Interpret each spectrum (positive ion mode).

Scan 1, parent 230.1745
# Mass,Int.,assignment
55.0546,156,C4H7+
83.0491,91,C5H7O+
95.0853,101,C7H11+
100.0755,417,C5H10NO+
101.0596,331,C5H9O2+
130.1227,325,C7H16NO+
149.0959,94,C10H13O+ loss of C2H11NO2
153.0908,91,C9H13O2+ loss of C3H11NO
177.0908,219,
195.1015,228,
212.1643,1000,C12H22NO2+ loss of H2O
213.1115,83,
213.1676,162,
230.1745,920,C12H24NO3+ precursor
Result: Likely formula C12H23NO3 ([M+H]+, ion C12H24NO3+). Estimated probability 0.81. Retention 115 s.

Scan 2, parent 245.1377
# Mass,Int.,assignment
81.0699,874,C6H9+
95.0500,485,C6H7O+
99.0439,983,C5H7O2+
101.0596,647,C5H9O2+
121.0661,509,
123.0806,458,
125.0596,820,C7H9O2+
151.1115,437,C10H15O+ loss of C2H6O4
153.0908,541,C9H13O2+ loss of C3H8O3
163.1113,473,C11H15O+ loss of CH6O4
167.1064,941,C10H15O2+ loss of C2H6O3
197.1200,421,
209.1172,1000,C12H17O3+ loss of 2 H2O
211.1330,697,
Result: Ion formula C12H21O5+; adduct and structure open. Estimated probability 1.00. Retention 112 s.

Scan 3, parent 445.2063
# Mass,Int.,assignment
95.0490,57,C6H7O+
111.0440,180,C6H7O2+
147.0804,65,C10H11O+
155.1069,57,
159.1167,58,C12H15+
175.0752,101,C11H11O2+
187.1115,84,C13H15O+
189.0908,58,C12H13O2+
193.0860,215,C11H13O3+
199.1117,84,C14H15O+
217.1218,69,C14H17O2+
247.1322,211,C15H19O3+
265.1427,1000,C15H21O4+
266.1461,197,
Result: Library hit: CC(C=CC1(O)C2(C)COC1(C)CC(OC1OC(CO)C(O)C(O)C1O)C2)=CC(=O)O; C21H32O10; [M+H]+. Stereochemistry is not determined. Belongs to Lipids and lipid-like molecules / Prenol lipids. Retention 121 s.

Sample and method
Species: Homo sapiens
Mass spectrometer: Q Exactive
Preparation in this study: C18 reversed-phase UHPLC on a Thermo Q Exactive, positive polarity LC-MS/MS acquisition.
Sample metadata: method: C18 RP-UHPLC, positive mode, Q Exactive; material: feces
Title: ONR HumanStudy
Keywords: Sleep
